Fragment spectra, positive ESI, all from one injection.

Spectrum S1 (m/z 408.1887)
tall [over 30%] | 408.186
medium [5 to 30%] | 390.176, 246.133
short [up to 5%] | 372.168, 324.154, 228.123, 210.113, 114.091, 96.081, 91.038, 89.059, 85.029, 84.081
Ion formula probably C17H30NO10+. Observed at 10.9 min.
Annotated peaks: 84.081 C5H10N+; 85.029 C4H5O2+; 89.059 C4H9O2+; 91.038 C3H7O3+; 96.081 C6H10N+; 210.113 C11H16NO3+ (C6H14O7 lost); 228.123 C11H18NO4+ (C6H12O6 lost); 246.133 C11H20NO5+ (C6H10O5 lost); 390.176 C17H28NO9+ (H2O lost); 408.186 precursor

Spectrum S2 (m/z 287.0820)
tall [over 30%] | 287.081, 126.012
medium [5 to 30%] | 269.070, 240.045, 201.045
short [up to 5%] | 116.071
Likely formula C10H14N4O4S ([M+H]+, ion C10H15N4O4S+). Observed at 7.2 min.
Annotated peaks: 116.071 C5H10NO2+ (C5H5N3O2S lost); 126.012 C4H4N3S+ (C6H11NO4 lost); 201.045 C8H11NO3S+•; 269.070 C10H13N4O3S+ (H2O lost); 287.081 precursor

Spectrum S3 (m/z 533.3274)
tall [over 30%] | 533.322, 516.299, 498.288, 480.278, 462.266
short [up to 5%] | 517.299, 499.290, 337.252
Level 2: Taurocholic acid | C26H45NO7S | [M+NH4]+ | CC(CCC(=O)NCCS(=O)(=O)O)C1CCC2C3C(O)CC4CC(O)CCC4(C)C3CC(O)C12C. Observed at 4.2 min.
Annotated peaks: 337.252 C24H33O+ (C2H16N2O6S lost); 462.266 C26H40NO4S+ (H9NO3 lost); 480.278 C26H42NO5S+ (2 H2O + NH3 lost); 498.288 C26H44NO6S+ (H2O + NH3 lost); 516.299 C26H46NO7S+ (NH3 lost); 533.322 precursor

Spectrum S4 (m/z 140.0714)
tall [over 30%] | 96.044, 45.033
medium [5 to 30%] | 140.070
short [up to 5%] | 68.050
Composition C7H10NO2+; not identified further. Observed at 11.7 min.
Annotated peaks: 45.033 C2H5O+ (C5H5NO lost); 96.044 C5H6NO+ (C2H4O lost); 140.070 precursor

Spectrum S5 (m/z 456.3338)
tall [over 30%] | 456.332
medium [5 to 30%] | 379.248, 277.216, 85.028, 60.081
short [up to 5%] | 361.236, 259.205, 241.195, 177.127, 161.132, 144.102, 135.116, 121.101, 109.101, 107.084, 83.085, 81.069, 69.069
Lipid: CAR 18:2;O2 (C25H45NO6, [M+H]+). The places of the oxygens and of any double bond are not determined. Observed at 4.2 min.
Annotated peaks: 60.081 C3H10N+; 69.069 C5H9+; 83.085 C6H11+; 85.028 C4H5O2+; 107.084 C8H11+; 109.101 C8H13+; 121.101 C9H13+; 135.116 C10H15+; 144.102 C7H14NO2+; 161.132 C12H17+; 177.127 C12H17O+; 241.195 C18H25+; 277.216 C18H29O2+ (C7H17NO4 lost); 361.236 C22H33O4+ (C3H13NO2 lost); 379.248 C22H35O5+ (C3H11NO lost); 456.332 precursor

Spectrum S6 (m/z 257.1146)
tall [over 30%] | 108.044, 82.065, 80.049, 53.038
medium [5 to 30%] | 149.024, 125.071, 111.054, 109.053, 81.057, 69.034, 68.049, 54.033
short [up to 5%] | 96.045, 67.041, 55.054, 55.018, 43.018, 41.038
Composition C11H17N2O5+; not identified further. Observed at 9.3 min.
Chance of each structure for C11H16N2O5 [M+H]+: 1-(beta-Ribofuranosyl)-1,4-dihydronicotinamide, NC(=O)C1=CN(C2OC(CO)C(O)C2O)C=CC1 (0.48); not listed (0.52)
Annotated peaks: 43.018 C2H3O+; 53.038 C4H5+; 54.033 C3H4N+; 55.018 C3H3O+; 55.054 C4H7+; 68.049 C4H6N+ (C7H11NO5 lost); 69.034 C4H5O+ (C7H12N2O4 lost); 80.049 C5H6N+ (C6H11NO5 lost); 82.065 C5H8N+ (C6H9NO5 lost); 108.044 C6H6NO+ (C5H11NO4 lost); 111.054 C5H7N2O+ (C6H10O4 lost); 125.071 C6H9N2O+ (C5H8O4 lost)

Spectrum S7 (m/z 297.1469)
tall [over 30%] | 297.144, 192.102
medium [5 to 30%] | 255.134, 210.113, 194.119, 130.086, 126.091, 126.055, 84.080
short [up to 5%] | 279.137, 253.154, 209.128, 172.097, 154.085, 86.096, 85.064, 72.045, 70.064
Likely formula C14H20N2O5 ([M+H]+, ion C14H21N2O5+). Observed at 4.7 min.
Chance of each structure for C14H20N2O5 [M+H]+: CC(=O)NC(CCCCn1cc(O)c(=O)cc1C)C(=O)O (in silico) (0.07); CC(=O)NC(CCCCn1ccc(=O)c(O)c1C)C(=O)O (in silico) (0.05); CC(=O)NC(CCCCNCC(=O)c1ccco1)C(=O)O (in silico) (0.04); not listed (0.84)
Annotated peaks: 72.045 C3H6NO+; 84.080 C5H10N+; 85.064 C5H9O+; 86.096 C5H12N+; 126.055 C6H8NO2+ (C8H13NO3 lost); 126.091 C7H12NO+ (C7H9NO4 lost); 130.086 C6H12NO2+ (C8H9NO3 lost); 154.085 C8H12NO2+ (C6H9NO3 lost); 172.097 C8H14NO3+ (C6H7NO2 lost); 192.102 C11H14NO2+ (C3H7NO3 lost); 209.128 C11H17N2O2+ (C3H4O3 lost); 210.113 C11H16NO3+ (C3H5NO2 lost); 253.154 C13H21N2O3+ (CO2 lost); 255.134 C12H19N2O4+ (C2H2O lost); 297.144 precursor

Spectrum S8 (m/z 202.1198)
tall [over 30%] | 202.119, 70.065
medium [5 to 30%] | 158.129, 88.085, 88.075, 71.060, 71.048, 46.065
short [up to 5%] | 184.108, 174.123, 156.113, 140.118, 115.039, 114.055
[M+H]+ of C8H15N3O3. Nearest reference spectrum 2-Oxo-5-(3,3-dimethylguanidine-1-yl)pentanoic acid, CN(C)C(=N)NCCCC(=O)C(=O)O; the fit is partial, so an isomer is as likely. Observed at 11.9 min.
Annotated peaks: 70.065 C4H8N+ (C4H8N2O3 lost); 71.060 C3H7N2+ (C5H9NO3 lost); 114.055 C5H8NO2+ (C3H8N2O lost); 115.039 C5H7O3+ (C3H9N3 lost); 140.118 C7H14N3+ (CH2O3 lost); 158.129 C7H16N3O+ (CO2 lost); 174.123 C7H16N3O2+ (CO lost); 202.119 precursor

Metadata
Sample origin: Mus musculus
Acquired on: Agilent 6545 series quadrupole
Sample: material: feces; mouse group: B; time: day 9; strain: C57BL/6
Study: Microbe-metabolite associations linked to the rebounding murine gut microbiome post-colonization with vancomycin resistant Enterococcus faecium
